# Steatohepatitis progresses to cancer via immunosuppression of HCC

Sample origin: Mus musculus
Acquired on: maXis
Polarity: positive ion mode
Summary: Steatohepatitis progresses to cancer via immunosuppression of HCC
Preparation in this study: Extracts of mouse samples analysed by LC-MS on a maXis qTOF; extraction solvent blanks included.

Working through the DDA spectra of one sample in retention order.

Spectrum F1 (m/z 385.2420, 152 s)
385.2430 : 40.7 C18H33N4O5+ precursor; 383.2259 : 52.0; 383.1198 : 21.7; 382.8667 : 14.6; 286.1748 : 16.7 C13H24N3O4+ loss of C5H9NO; 270.1802 : 56.7 C13H24N3O3+; 268.1637 : 90.9 C13H22N3O3+; 240.1727 : 32.0 C17H22N+; 231.1681 : 11.9 C11H23N2O3+; 229.1507 : 33.0; 215.1356 : 57.4; 171.1116 : 14.0 C8H15N2O2+; 155.0820 : 64.0 C7H11N2O2+; 151.9811 : 17.4; 129.1015 : 20.1 C6H13N2O+; 127.0863 : 50.3 C6H11N2O+; 116.0698 : 37.4 C5H10NO2+; 86.0972 : 100.0 C5H12N+
Interpretation: Likely formula C18H32N4O5 ([M+H]+, ion C18H33N4O5+). Confidence 0.96.

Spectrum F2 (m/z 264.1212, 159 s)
264.1209 : 100.0 C14H18NO4+ precursor; 245.1437 : 7.6; 241.7953 : 6.4; 227.1266 : 6.4; 224.1760 : 5.3; 218.1502 : 6.4; 218.1187 : 11.0; 173.0948 : 6.5 C12H13O+ loss of C2H5NO3; 166.0813 : 8.7; 163.1067 : 6.5; 158.0941 : 6.6; 151.0338 : 5.6; 129.1052 : 6.2; 120.0805 : 34.6 C8H10N+; 116.0711 : 69.0 C5H10NO2+; 95.0353 : 4.9; 86.0986 : 8.6; 84.0794 : 10.2 C5H10N+
Interpretation: Likely formula C14H17NO4 ([M+H]+, ion C14H18NO4+). Confidence 0.94.

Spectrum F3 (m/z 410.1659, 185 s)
410.1670 : 100.0 C20H25N3NaO5+ precursor; 408.2055 : 5.7; 408.1741 : 8.5; 344.1494 : 6.1 C19H22NO5+ loss of CH3N2Na; 326.1521 : 11.0; 313.1155 : 18.0; 295.1493 : 6.3; 267.1071 : 6.1; 233.1607 : 5.5; 233.1455 : 5.9; 201.0480 : 6.8; 199.0850 : 6.2 C12H11N2O+; 176.1194 : 7.0; 147.1124 : 10.0; 129.0986 : 6.5; 120.0798 : 21.4 C8H10N+; 116.0702 : 11.2 C5H10NO2+; 86.0980 : 20.4
Interpretation: Likely formula C20H25N3O5 ([M+Na]+, ion C20H25N3NaO5+). This ion alone may not settle the call. Confidence 0.93.

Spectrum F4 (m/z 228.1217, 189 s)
228.1225 : 21.5 C11H18NO4+ precursor; 183.1189 : 10.5; 182.1160 : 100.0 C10H16NO2+ loss of CH2O2; 126.0537 : 7.2 C6H8NO2+
Interpretation: Likely formula C11H17NO4 ([M+H]+, ion C11H18NO4+). Confidence 0.98.
Ranked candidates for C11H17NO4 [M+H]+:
  2-(2,6-dioxopiperidin-1-yl)-4-methylpentanoic acid, CC(C)CC(C(=O)O)N1C(=O)CCCC1=O 0.14
  2-(2,6-dioxopiperidin-1-yl)-3-methylpentanoic acid, CCC(C)C(C(=O)O)N1C(=O)CCCC1=O 0.14
  2-(2,6-dioxopiperidin-1-yl)hexanoic acid, CCCCC(C(=O)O)N1C(=O)CCCC1=O 0.08
  none of these 0.64

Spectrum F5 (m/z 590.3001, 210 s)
590.3015 : 57.0 C29H44N5O6S+ precursor; 588.3115 : 6.7; 587.8428 : 4.8; 477.2325 : 5.5; 475.2414 : 4.7; 344.1774 : 4.1; 343.1609 : 12.4; 333.1680 : 6.6; 231.1131 : 14.8; 214.1243 : 9.6; 213.1590 : 7.6 C11H21N2O2+; 213.1217 : 100.0 C10H17N2O3+; 203.1178 : 18.3 C12H15N2O+; 169.0936 : 6.7; 136.0756 : 6.6 C8H10NO+; 120.0815 : 14.0 C8H10N+; 116.0702 : 9.0 C5H10NO2+; 86.0984 : 5.7
Interpretation: Likely formula C29H43N5O6S ([M+H]+, ion C29H44N5O6S+). Confidence 0.92.
Ranked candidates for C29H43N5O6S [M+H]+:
  CSCCC(NC(=O)C(N)C(C)C)C(=O)NC(Cc1ccccc1)C(=O)N1CCCC1C(=O)N1CCCC1C(=O)O (in silico) 0.20
  none of these 0.80

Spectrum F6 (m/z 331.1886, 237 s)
331.1856 : 73.6 C20H27O4+ precursor; 315.1651 : 30.3; 313.1781 : 21.0 C20H25O3+ loss of H2O; 286.1917 : 9.3; 285.1849 : 47.1 C19H25O2+ loss of CH2O2; 268.1748 : 15.3; 267.1713 : 100.0 C19H23O+ loss of CH2O2 + H2O; 255.1552 : 25.1; 249.1591 : 11.9; 219.1384 : 15.6 C14H19O2+; 211.1474 : 8.9 C16H19+; 211.1106 : 41.2 C15H15O+; 198.1080 : 13.4; 191.1376 : 9.8; 185.0961 : 15.4 C13H13O+; 173.0958 : 9.5 C12H13O+; 125.0946 : 9.1 C8H13O+; 107.0852 : 9.1 C8H11+
Interpretation: The ion is C20H27O4+. Confidence 1.00.

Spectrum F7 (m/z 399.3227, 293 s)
399.3214 : 60.9 C27H43O2+ precursor; 397.3080 : 17.3; 397.2288 : 12.7; 397.1470 : 11.7; 381.3148 : 100.0 C27H41O+ loss of H2O; 361.2398 : 10.9; 255.2073 : 13.4 C19H27+; 213.1619 : 14.0 C16H21+; 199.1478 : 12.5 C15H19+; 171.1182 : 12.5; 159.1140 : 11.7; 144.0880 : 13.8; 133.1020 : 21.5; 129.0676 : 14.8; 128.1182 : 10.4; 121.1006 : 10.6 C9H13+; 109.1040 : 20.5; 93.0693 : 14.2 C7H9+
Interpretation: The ion is C27H43O2+. Confidence 0.92.
Ranked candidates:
  epoxy-7alpha-hydroxycholesterol, CC(CCC1OC1(C)C)C1CCC2C3C(O)C=C4CC(O)CCC4(C)C3CCC12C as [M+H-H2O]+ 0.18
  Secalciferol, C=C1CCC(O)CC1=CC=C1CCCC2(C)C1CCC2C(C)CCC(O)C(C)(C)O as [M+H-H2O]+ 0.12
  Inonotusane C, CC(C=CC=O)C1CCC2(C)C3=C(CCC12C)C1(C)CCC(O)C(C)(C)C1CC3 as [M+H]+ 0.03
  C=C1CCC(O)CC1=CC=C1CCCC2(C)C1CCC2C(C)CCCC(C)(O)CO as [M+H-H2O]+ 0.03
  none of these 0.64

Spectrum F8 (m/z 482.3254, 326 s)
482.3309 : 82.6 C27H48NO4S+ precursor; 480.3170 : 32.9; 465.3275 : 18.0; 464.3167 : 50.9 C27H46NO3S+ loss of H2O; 462.3047 : 30.5; 446.3034 : 36.1 C27H44NO2S+ loss of 2 H2O; 371.2104 : 15.8; 355.2646 : 12.8 C21H39O2S+; 354.2036 : 15.8; 353.1953 : 69.3; 337.2524 : 19.7; 336.1886 : 26.6; 335.2322 : 18.4; 335.1895 : 100.0; 317.1775 : 29.5 C16H29O4S+; 161.1334 : 13.2; 92.0534 : 34.4 C3H10NS+; 75.0269 : 32.1 C3H7S+
Interpretation: Likely formula C27H47NO4S ([M+H]+, ion C27H48NO4S+). Confidence 0.93.
Ranked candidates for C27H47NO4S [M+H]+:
  CSCCNC(=O)CCC(C)C1CCC2C3C(O)C(O)C4CC(O)CCC4(C)C3CCC12C 0.26
  CSCCNC(=O)CCC(C)C1CCC2C3C(O)CC4CC(O)CCC4(C)C3CC(O)C12C 0.11
  CSCCNC1CCC2(C)C(C1)CC(O)C1C2CC(O)C2(C)C(C(C)CCC(=O)O)CCC12 0.07
  none of these 0.56
